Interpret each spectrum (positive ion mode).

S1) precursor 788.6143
184.074(1.00) <C5H15NO4P+>|605.550(0.24) <C39H73O4+>|606.554(0.11)|185.076(0.08)|
786.596(0.07)|788.615(0.06) <C44H87NO8P+ (precursor)>
Annotation: [M+H]+ of PC 36:1, C44H86NO8P (rule-based lipid annotation). tR 794 s.

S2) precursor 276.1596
175.062(1.00) <C10H9NO2+•>|274.180(0.65)|188.070(0.43) <C11H10NO2+ loss of C5H12O>|147.070(0.34)|
202.085(0.20) <C12H12NO2+ loss of C4H10O>|146.061(0.20) <C9H8NO+>|176.062(0.18)|149.020(0.13)|
276.156(0.12) <C16H22NO3+ (precursor)>|189.079(0.10)|148.072(0.09)|191.072(0.07)|
177.068(0.07)|161.062(0.06)|106.065(0.06) <C7H8N+>|130.059(0.06)|
133.053(0.06)|164.118(0.06)|216.097(0.06)|243.160(0.06)|
104.049(0.06) <C7H6N+>|186.058(0.06)|173.878(0.06)|119.073(0.06)|
132.046(0.06)|150.101(0.06)|145.073(0.06)|174.056(0.06) <C10H8NO2+>
Annotation: C16H22NO3+; most likely C16H21NO3 as [M+H]+. No structure assigned. tR 636 s.

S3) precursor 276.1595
175.063(1.00) <C10H9NO2+•>|146.062(0.27)|188.072(0.22)|276.157(0.19) <C16H22NO3+ (precursor)>|
202.087(0.18) <C12H12NO2+ loss of C4H10O>|147.066(0.18)|176.073(0.16)|121.027(0.13) <C7H5O2+>|
189.077(0.12) <C11H11NO2+•>|178.050(0.11) <C9H8NO3+ loss of C7H14>|105.056(0.11) <C7H7N+•>|274.180(0.10)|
149.022(0.10) <C8H5O3+>|216.111(0.10)|173.140(0.08)|99.969(0.08)|
255.131(0.08)|146.931(0.07)|86.936(0.07)|123.078(0.07)|
118.063(0.07)|146.084(0.07)|133.057(0.07)|177.071(0.07) <C14H9+ loss of C2H13NO3>|
121.097(0.06)|116.060(0.06)|203.087(0.06)|132.074(0.06)
Annotation: C16H22NO3+; most likely C16H21NO3 as [M+H]+. No structure assigned. tR 499 s.

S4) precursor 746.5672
603.531(1.00) <C39H71O4+>|605.547(0.71) <C39H73O4+>|606.560(0.44) <C35H77NO4P+>|184.074(0.44) <C5H15NO4P+>|
604.539(0.34) <C35H75NO4P+>|607.557(0.17)|208.124(0.11)|601.513(0.11)|
709.385(0.11)|140.068(0.10)|95.082(0.09)|605.664(0.09)|
97.097(0.08)|296.301(0.08)|305.199(0.08)|266.250(0.08)|
480.306(0.08) <C23H47NO7P+>|264.236(0.08)|121.103(0.08)|161.145(0.08)|
495.591(0.08)|605.478(0.08)|163.000(0.07) <CH8O7P+>|227.207(0.07)|
341.310(0.07)|563.425(0.07)|177.112(0.07)|124.083(0.07)
Annotation: Ion formula C41H81NO8P+; adduct and structure open. Class: Glycerophospholipids. tR 790 s.

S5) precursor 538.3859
397.368(1.00) <C25H49O3+>|341.334(0.24)|100.078(0.18)|285.081(0.17)|
95.083(0.16)|536.583(0.16)|217.069(0.16)|111.119(0.15)|
536.336(0.15)|109.105(0.14)|121.099(0.14)|280.198(0.14)|
219.059(0.14)|121.066(0.14)|83.085(0.13) <C6H11+>|391.341(0.13)|
282.315(0.13) <C19H40N+>|277.211(0.13)|355.260(0.13) <C17H40O5P+>|137.133(0.12) <C10H17+>|
251.237(0.12) <C17H31O+>|455.214(0.12)|536.442(0.12)|498.282(0.12)|
293.186(0.12) <C14H30O4P+>|346.276(0.12)|425.710(0.12)|145.136(0.11)
Annotation: lysophosphatidylethanolamine; LPE 22:0; C27H56NO7P; [M+H]+. The spectrum gives chain length, not branching or attachment site. tR 527 s.

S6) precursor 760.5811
184.074(1.00) <C5H15NO4P+>|185.074(0.12)|758.562(0.11)|86.097(0.09) <C5H12N+>|
760.570(0.08)|563.415(0.07)|191.095(0.06)|309.167(0.06) <C17H25O5+>|
314.912(0.06)|437.190(0.06)|484.244(0.06)|510.442(0.06)|
623.339(0.05)|125.055(0.05)|153.092(0.05)|229.143(0.05) <C12H21O4+>|
580.530(0.05) <C36H70NO4+>|706.359(0.05)|466.788(0.05)|288.200(0.05)|
628.282(0.05)|186.085(0.05)|175.112(0.05) <C12H15O+>|178.897(0.05)|
661.112(0.05)|293.168(0.05)|115.096(0.05)|431.075(0.05)
Annotation: [M+H]+ of PC 34:1, C42H82NO8P (rule-based lipid annotation). tR 393 s.

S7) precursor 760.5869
184.073(1.00) <C5H15NO4P+>|760.585(0.16) <C42H83NO8P+ (precursor)>|185.077(0.14)|757.446(0.13)|
757.564(0.13)|758.639(0.11)|177.130(0.10)|299.062(0.10)|
757.520(0.09)|429.103(0.09)|360.031(0.08)|86.098(0.08)|
365.223(0.08)|619.557(0.08)|516.292(0.07)|359.027(0.07)|
647.459(0.07) <C35H68O8P+>|174.151(0.07)|359.226(0.06)|758.560(0.06)|
577.535(0.06)|697.531(0.06)|124.997(0.05)|355.066(0.05)|
619.522(0.05) <C39H72O3P+>|371.112(0.05)|430.105(0.05)|496.339(0.04) <C24H51NO7P+>
Annotation: [M+H]+ of PC 34:1, C42H82NO8P (rule-based lipid annotation). tR 740 s.

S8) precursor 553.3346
553.334(1.00) <C28H50NaO9+ (precursor)>|357.190(0.41)|407.276(0.33) <C22H40NaO5+>|211.132(0.22)|
358.192(0.12)|408.281(0.11)|187.059(0.05)|219.139(0.05) <C14H19O2+>|
260.168(0.04)|357.293(0.04)|120.064(0.04)|163.107(0.04)|
134.089(0.04)|138.029(0.04)|297.220(0.04)|424.849(0.04)|
409.279(0.03)|197.144(0.03)|114.068(0.03)|296.209(0.03)|
151.148(0.03) <C11H19+>|169.047(0.03) <C6H10NaO4+>|289.116(0.03)|302.206(0.03)|
109.030(0.03)|153.122(0.03)|359.198(0.03)|360.336(0.03)
Annotation: C28H50NaO9+; most likely C28H50O9 as [M+Na]+. No structure assigned. Class: Fatty Acyls. tR 475 s.
Possible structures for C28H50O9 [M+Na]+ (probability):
CCCCCCC=CCC(CC(=O)OC(CCCCCCC)CC(=O)O)OC1OC(C)C(O)C(O)C1O (12%)
CCCCCCCC=CC(CC(=O)O)OC(=O)CC(CCCCCCC)OC1OC(C)C(O)C(O)C1O (in silico) (11%)
something else (77%)

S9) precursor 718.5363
184.074(1.00)|577.519(0.77) <C37H69O4+>|578.525(0.42) <C33H73NO4P+>|225.134(0.22)|
576.506(0.11) <C33H71NO4P+>|579.526(0.11)|575.502(0.11) <C37H67O4+>|121.103(0.11)|
140.070(0.11) <C7H10NO2+>|466.204(0.10)|265.255(0.10)|522.976(0.10)|
178.966(0.09)|124.942(0.09)|135.115(0.09)|494.564(0.09) <C34H72N+>|
226.141(0.09)|483.063(0.09)|622.555(0.09)|313.268(0.08)|
214.097(0.08)|339.298(0.08)|429.351(0.08) <C25H50O3P+>|166.113(0.08)|
586.094(0.08)|605.541(0.08)|410.472(0.08) <C28H60N+>|282.268(0.08)
Annotation: Ion formula C39H77NO8P+; adduct and structure open. tR 794 s.

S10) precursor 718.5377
577.516(1.00) <C37H69O4+>|184.071(0.43)|578.519(0.32)|579.527(0.17)|
239.233(0.11)|104.115(0.09)|575.507(0.09) <C37H67O4+>|291.825(0.08)|
267.088(0.08)|122.111(0.08)|715.544(0.08)|56.920(0.07)|
266.256(0.07)|322.281(0.07)|577.439(0.07)|113.136(0.07)|
246.157(0.07)|293.239(0.07)|109.116(0.07)|265.251(0.07) <C18H33O+>|
458.714(0.07)|520.519(0.06)|575.039(0.06)|595.040(0.06)|
125.135(0.06)|282.279(0.06) <C18H36NO+>|316.228(0.06) <C20H30NO2+>|328.037(0.06)
Annotation: Ion formula C39H77NO8P+; adduct and structure open. Class: Glycerophospholipids. tR 660 s.

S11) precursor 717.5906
184.074(1.00)|577.520(0.26)|578.521(0.10)|347.303(0.07) <C22H39N2O+>|
118.086(0.07) <C5H12NO2+>|575.512(0.07)|185.077(0.06)|605.548(0.06)|
271.266(0.05)|246.236(0.05)|93.070(0.05) <C7H9+>|86.096(0.05) <C5H12N+>|
231.158(0.05)|423.341(0.04)|284.245(0.04)|347.172(0.04) <C15H28N2O5P+>|
127.149(0.04) <C9H19+>|101.067(0.04)|177.168(0.04)|419.368(0.04)
Annotation: sphingomyelin; SM 35:1;O2; C40H81N2O6P; [M+H]+. tR 552 s.

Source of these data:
Organism or sample type: Pseudomonas aeruginosa
MS platform: maXis
Run details: strain: PACF09; treatment: no bicarbonate (control)
Project: Bicarbonate and Pseudomonas 3D
Tags: 3D Microbial culture
Accession: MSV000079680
